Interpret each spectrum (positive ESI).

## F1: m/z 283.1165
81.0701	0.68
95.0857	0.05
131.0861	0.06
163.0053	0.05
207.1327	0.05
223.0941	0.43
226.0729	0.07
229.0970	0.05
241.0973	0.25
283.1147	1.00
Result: Likely formula C12H20O6 ([M+Na]+, ion C12H20NaO6+). Likely class: Carboxylic acids and derivatives. Estimated probability 0.96. Retention time: 4.1 min.
Candidates for C12H20O6 [M+Na]+, with the chance of each: 2,2-bis(acetyloxymethyl)butyl acetate, CCC(COC(C)=O)(COC(C)=O)COC(C)=O (12%); 4,6-diacetyloxyhexyl acetate, CC(=O)OCCCC(CCOC(C)=O)OC(C)=O (11%); 4,5-diacetyloxyhexyl acetate, CC(=O)OCCCC(OC(C)=O)C(C)OC(C)=O (3%); other (74%)
Peak formulas, by exact mass: 283.1147 = C12H20NaO6+ (precursor); 223.0941 = C10H16NaO4+ (loss of C2H4O2); 131.0861 = C10H11+ (loss of C2H9NaO6); 95.0857 = C7H11+ (loss of C5H9NaO6); 81.0701 = C6H9+

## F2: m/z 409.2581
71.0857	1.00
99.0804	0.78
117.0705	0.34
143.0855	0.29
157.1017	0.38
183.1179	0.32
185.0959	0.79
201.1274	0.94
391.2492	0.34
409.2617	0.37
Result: Composition C23H37O6+; not identified further. Likely class: Fatty Acyls. Estimated probability 1.00. Retention time: 4.2 min.
Peak formulas, by exact mass: 409.2617 = C23H37O6+ (precursor); 391.2492 = C23H35O5+ (loss of H2O); 201.1274 = C14H17O+; 185.0959 = C13H13O+; 157.1017 = C12H13+; 143.0855 = C11H11+; 117.0705 = C9H9+; 99.0804 = C6H11O+; 71.0857 = C5H11+

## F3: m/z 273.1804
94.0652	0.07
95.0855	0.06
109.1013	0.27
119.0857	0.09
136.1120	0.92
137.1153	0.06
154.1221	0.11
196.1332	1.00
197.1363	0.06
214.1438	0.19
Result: Likely formula C13H21NO4 ([M+NH4]+, ion C13H25N2O4+). Estimated probability 0.96. Retention time: 4.4 min.
Peak formulas, by exact mass: 214.1438 = C11H20NO3+ (loss of C2H5NO); 196.1332 = C11H18NO2+ (loss of C2H7NO2); 154.1221 = C9H16NO+ (loss of C4H9NO3); 136.1120 = C9H14N+ (loss of C4H11NO4); 119.0857 = C9H11+ (loss of C4H14N2O4); 109.1013 = C8H13+ (loss of C5H12N2O4); 95.0855 = C7H11+ (loss of C6H14N2O4); 94.0652 = C6H8N+ (loss of C7H17NO4)

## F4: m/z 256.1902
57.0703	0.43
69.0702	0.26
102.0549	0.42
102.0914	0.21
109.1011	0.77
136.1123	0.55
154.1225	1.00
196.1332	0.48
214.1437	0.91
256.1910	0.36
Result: Composition C14H26NO3+; not identified further. Estimated probability 0.95. Retention time: 4.4 min.
Peak formulas, by exact mass: 256.1910 = C14H26NO3+ (precursor); 214.1437 = C11H20NO3+ (loss of C3H6); 196.1332 = C11H18NO2+ (loss of C3H8O); 154.1225 = C9H16NO+ (loss of C5H10O2); 136.1123 = C9H14N+ (loss of C5H12O3); 109.1011 = C8H13+ (loss of C6H13NO3); 102.0914 = C5H12NO+ (loss of C9H14O2); 102.0549 = C4H8NO2+ (loss of C10H18O); 69.0702 = C5H9+ (loss of C9H17NO3); 57.0703 = C4H9+ (loss of C10H17NO3)

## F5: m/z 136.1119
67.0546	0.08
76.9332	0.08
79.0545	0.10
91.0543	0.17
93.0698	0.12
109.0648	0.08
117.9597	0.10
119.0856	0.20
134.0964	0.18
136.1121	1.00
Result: Composition C9H14N+; not identified further. Estimated probability 0.99. Retention time: 4.4 min.
Peak formulas, by exact mass: 136.1121 = C9H14N+ (precursor); 119.0856 = C9H11+ (loss of NH3); 93.0698 = C7H9+ (loss of C2H5N); 91.0543 = C7H7+ (loss of C2H7N); 79.0545 = C6H7+ (loss of C3H7N); 67.0546 = C5H7+ (loss of C4H7N)

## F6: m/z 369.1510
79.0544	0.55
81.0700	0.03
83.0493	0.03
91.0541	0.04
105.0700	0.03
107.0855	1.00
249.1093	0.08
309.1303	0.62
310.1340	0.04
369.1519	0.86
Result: Likely formula C16H26O8 ([M+Na]+, ion C16H26NaO8+). Likely class: Carboxylic acids and derivatives. Estimated probability 0.96. Retention time: 4.5 min.
Candidates for C16H26O8 [M+Na]+, with the chance of each: 3,6,8-triacetyloxyoctyl acetate, CC(=O)OCCC(CCC(CCOC(C)=O)OC(C)=O)OC(C)=O (36%); [6-acetyloxy-2,5-bis(acetyloxymethyl)hexyl] acetate, CC(=O)OCC(CCC(COC(C)=O)COC(C)=O)COC(C)=O (7%); (3,5,6-triacetyloxy-2-methylheptyl) acetate, CC(=O)OCC(C)C(CC(OC(C)=O)C(C)OC(C)=O)OC(C)=O (6%); other (51%)
Peak formulas, by exact mass: 369.1519 = C16H26NaO8+ (precursor); 309.1303 = C14H22NaO6+ (loss of C2H4O2); 249.1093 = C12H18NaO4+ (loss of C4H8O4); 107.0855 = C8H11+; 79.0544 = C6H7+

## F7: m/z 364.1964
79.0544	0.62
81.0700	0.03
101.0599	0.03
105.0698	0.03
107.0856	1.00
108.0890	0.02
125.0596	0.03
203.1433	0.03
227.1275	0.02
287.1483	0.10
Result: Likely formula C16H26O8 ([M+NH4]+, ion C16H30NO8+). Likely class: Carboxylic acids and derivatives. Estimated probability 0.98. Retention time: 4.5 min.
Candidates for C16H26O8 [M+NH4]+, with the chance of each: 3,6,8-triacetyloxyoctyl acetate, CC(=O)OCCC(CCC(CCOC(C)=O)OC(C)=O)OC(C)=O (20%); [6-acetyloxy-2,5-bis(acetyloxymethyl)hexyl] acetate, CC(=O)OCC(CCC(COC(C)=O)COC(C)=O)COC(C)=O (8%); 2,7,8-triacetyloxyoctyl acetate, CC(=O)OCC(CCCCC(COC(C)=O)OC(C)=O)OC(C)=O (4%); (3,5,6-triacetyloxy-2-methylheptyl) acetate, CC(=O)OCC(C)C(CC(OC(C)=O)C(C)OC(C)=O)OC(C)=O (4%); other (64%)
Peak formulas, by exact mass: 287.1483 = C14H23O6+ (loss of C2H7NO2); 107.0856 = C8H11+; 79.0544 = C6H7+

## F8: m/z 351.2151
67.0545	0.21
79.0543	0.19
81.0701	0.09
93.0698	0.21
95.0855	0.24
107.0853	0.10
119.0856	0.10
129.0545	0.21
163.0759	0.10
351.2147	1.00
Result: Tentative composition C20H31O5+. Estimated probability 0.84. Retention time: 4.6 min.
Peak formulas, by exact mass: 351.2147 = C20H31O5+ (precursor); 163.0759 = C10H11O2+ (loss of C10H20O3); 129.0545 = C6H9O3+; 119.0856 = C9H11+; 107.0853 = C8H11+; 95.0855 = C7H11+; 93.0698 = C7H9+; 81.0701 = C6H9+; 79.0543 = C6H7+; 67.0545 = C5H7+

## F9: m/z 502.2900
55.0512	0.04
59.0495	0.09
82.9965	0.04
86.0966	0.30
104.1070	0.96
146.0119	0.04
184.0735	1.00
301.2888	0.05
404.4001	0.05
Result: Level 3: LPC 17:4 | C25H44NO7P | [M+H]+. Double-bond position and branching are not determined. Retention time: 4.6 min.
Peak formulas, by exact mass: 301.2888 = C22H37+; 184.0735 = C5H15NO4P+; 104.1070 = C5H14NO+; 86.0966 = C5H12N+; 59.0495 = C3H7O+

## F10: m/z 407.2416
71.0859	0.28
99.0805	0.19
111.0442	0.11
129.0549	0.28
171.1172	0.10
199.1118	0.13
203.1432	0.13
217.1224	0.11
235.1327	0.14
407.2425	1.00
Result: Tentative composition C23H35O6+. Another ion of the same compound would help confirm this. Estimated probability 0.73. Retention time: 4.7 min.
Peak formulas, by exact mass: 407.2425 = C23H35O6+ (precursor); 235.1327 = C14H19O3+ (loss of C9H16O3); 217.1224 = C14H17O2+ (loss of C9H18O4); 203.1432 = C14H19O+; 199.1118 = C14H15O+; 171.1172 = C13H15+; 129.0549 = C6H9O3+; 111.0442 = C6H7O2+; 99.0805 = C6H11O+; 71.0859 = C5H11+

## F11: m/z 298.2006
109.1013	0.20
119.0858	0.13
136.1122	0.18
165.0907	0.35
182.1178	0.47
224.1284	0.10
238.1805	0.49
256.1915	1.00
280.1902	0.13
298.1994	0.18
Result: Tentative composition C16H28NO4+. Estimated probability 0.81. Retention time: 4.7 min.
Peak formulas, by exact mass: 298.1994 = C16H28NO4+ (precursor); 280.1902 = C16H26NO3+ (loss of H2O); 256.1915 = C14H26NO3+ (loss of C2H2O); 238.1805 = C14H24NO2+ (loss of C2H4O2); 224.1284 = C12H18NO3+ (loss of C4H10O); 182.1178 = C10H16NO2+ (loss of C6H12O2); 165.0907 = C10H13O2+ (loss of C6H15NO2); 136.1122 = C9H14N+ (loss of C7H14O4); 119.0858 = C9H11+ (loss of C7H17NO4); 109.1013 = C8H13+ (loss of C8H15NO4)

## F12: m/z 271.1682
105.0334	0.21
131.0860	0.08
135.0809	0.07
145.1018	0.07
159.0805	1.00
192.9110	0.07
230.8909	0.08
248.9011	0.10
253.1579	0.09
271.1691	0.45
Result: Composition C18H23O2+; not identified further. Estimated probability 0.99. Retention time: 4.9 min.
Candidates for C18H22O2 [M+H]+, with the chance of each: CC12CC=C3c4ccc(O)cc4CCC3C1CCC2O (21%); CC12CCC3c4ccc(O)cc4CCC3C1CC1OC12 (5%); other (74%)
Peak formulas, by exact mass: 271.1691 = C18H23O2+ (precursor); 253.1579 = C18H21O+ (loss of H2O); 159.0805 = C11H11O+ (loss of C7H12O); 145.1018 = C11H13+ (loss of C7H10O2); 135.0809 = C9H11O+ (loss of C9H12O); 131.0860 = C10H11+ (loss of C8H12O2); 105.0334 = C7H5O+ (loss of C11H18O)

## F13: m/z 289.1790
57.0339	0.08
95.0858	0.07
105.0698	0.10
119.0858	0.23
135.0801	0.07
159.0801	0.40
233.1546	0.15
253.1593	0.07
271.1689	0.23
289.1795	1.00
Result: Composition C18H25O3+; not identified further. Estimated probability 1.00. Retention time: 4.9 min.
Peak formulas, by exact mass: 289.1795 = C18H25O3+ (precursor); 271.1689 = C18H23O2+ (loss of H2O); 253.1593 = C18H21O+ (loss of 2 H2O); 233.1546 = C15H21O2+ (loss of C3H4O); 159.0801 = C11H11O+ (loss of C7H14O2); 135.0801 = C9H11O+ (loss of C9H14O2); 119.0858 = C9H11+ (loss of C9H14O3); 105.0698 = C8H9+ (loss of C10H16O3); 95.0858 = C7H11+ (loss of C11H14O3); 57.0339 = C3H5O+

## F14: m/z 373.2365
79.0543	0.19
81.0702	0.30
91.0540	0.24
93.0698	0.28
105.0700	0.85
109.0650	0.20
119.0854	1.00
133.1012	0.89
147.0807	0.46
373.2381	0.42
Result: Composition C23H33O4+; not identified further. Estimated probability 0.98. Retention time: 5.0 min.
Peak formulas, by exact mass: 373.2381 = C23H33O4+ (precursor); 147.0807 = C10H11O+; 133.1012 = C10H13+; 119.0854 = C9H11+; 109.0650 = C7H9O+; 105.0700 = C8H9+; 93.0698 = C7H9+; 91.0540 = C7H7+; 81.0702 = C6H9+; 79.0543 = C6H7+

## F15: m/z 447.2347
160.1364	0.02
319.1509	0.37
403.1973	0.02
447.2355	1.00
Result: Composition C23H36NaO7+; not identified further. Likely class: Prenol lipids. Estimated probability 0.92. Retention time: 5.1 min.
Peak formulas, by exact mass: 447.2355 = C23H36NaO7+ (precursor); 319.1509 = C16H24NaO5+ (loss of C7H12O2)

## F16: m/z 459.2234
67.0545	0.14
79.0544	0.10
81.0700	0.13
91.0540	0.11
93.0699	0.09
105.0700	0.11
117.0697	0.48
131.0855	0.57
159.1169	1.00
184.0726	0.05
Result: Tentative composition C22H35O10+. Estimated probability 0.62. Retention time: 5.1 min.
Peak formulas, by exact mass: 159.1169 = C12H15+; 131.0855 = C10H11+; 117.0697 = C9H9+; 105.0700 = C8H9+; 93.0699 = C7H9+; 91.0540 = C7H7+; 81.0700 = C6H9+; 79.0544 = C6H7+; 67.0545 = C5H7+

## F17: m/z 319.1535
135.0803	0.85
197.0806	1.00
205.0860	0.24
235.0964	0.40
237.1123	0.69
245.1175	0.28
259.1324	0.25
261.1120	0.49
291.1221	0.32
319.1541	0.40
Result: Likely formula C18H22O5 ([M+H]+, ion C18H23O5+). Estimated probability 0.76. Retention time: 5.2 min.
Peak formulas, by exact mass: 319.1541 = C18H23O5+ (precursor); 291.1221 = C16H19O5+ (loss of C2H4); 261.1120 = C15H17O4+ (loss of C3H6O); 259.1324 = C16H19O3+ (loss of C2H4O2); 245.1175 = C15H17O3+ (loss of C3H6O2); 237.1123 = C13H17O4+ (loss of C5H6O); 235.0964 = C13H15O4+ (loss of C5H8O); 205.0860 = C12H13O3+ (loss of C6H10O2); 197.0806 = C10H13O4+ (loss of C8H10O); 135.0803 = C9H11O+ (loss of C9H12O4)

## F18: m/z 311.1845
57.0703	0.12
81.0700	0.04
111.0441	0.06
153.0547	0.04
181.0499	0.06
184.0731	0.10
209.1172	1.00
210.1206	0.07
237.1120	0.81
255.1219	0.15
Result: Composition C17H27O5+; not identified further. Estimated probability 0.99. Retention time: 5.2 min.
Peak formulas, by exact mass: 255.1219 = C13H19O5+ (loss of C4H8); 237.1120 = C13H17O4+ (loss of C4H10O); 209.1172 = C12H17O3+ (loss of C5H10O2); 181.0499 = C9H9O4+ (loss of C8H18O); 111.0441 = C6H7O2+; 57.0703 = C4H9+

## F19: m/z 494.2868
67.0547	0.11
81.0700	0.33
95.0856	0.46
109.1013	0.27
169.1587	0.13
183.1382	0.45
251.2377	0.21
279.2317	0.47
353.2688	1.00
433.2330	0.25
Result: Composition C23H45NO8P+; not identified further. Likely class: Glycerophospholipids. Estimated probability 0.99. Retention time: 5.3 min.
Peak formulas, by exact mass: 353.2688 = C21H37O4+ (loss of C2H8NO4P); 279.2317 = C18H31O2+; 251.2377 = C17H31O+; 183.1382 = C11H19O2+; 169.1587 = C11H21O+; 109.1013 = C8H13+; 95.0856 = C7H11+; 81.0700 = C6H9+; 67.0547 = C5H7+

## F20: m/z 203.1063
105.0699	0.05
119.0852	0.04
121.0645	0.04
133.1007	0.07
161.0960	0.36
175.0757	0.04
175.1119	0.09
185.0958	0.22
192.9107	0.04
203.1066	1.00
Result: Composition C13H15O2+; not identified further. Estimated probability 0.97. Retention time: 5.3 min.
Peak formulas, by exact mass: 203.1066 = C13H15O2+ (precursor); 185.0958 = C13H13O+ (loss of H2O); 175.1119 = C12H15O+ (loss of CO); 175.0757 = C11H11O2+ (loss of C2H4); 161.0960 = C11H13O+ (loss of C2H2O); 133.1007 = C10H13+ (loss of C3H2O2); 121.0645 = C8H9O+ (loss of C5H6O); 119.0852 = C9H11+ (loss of C4H4O2); 105.0699 = C8H9+ (loss of C5H6O2)

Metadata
Species: Mus musculus
Acquired on: Q Exactive
Preparation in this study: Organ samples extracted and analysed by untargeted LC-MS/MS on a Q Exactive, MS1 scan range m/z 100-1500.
Sex: female
Material: heart
Title: ABX 3D Mouse Plates 22-28
Keywords: 3DMouse
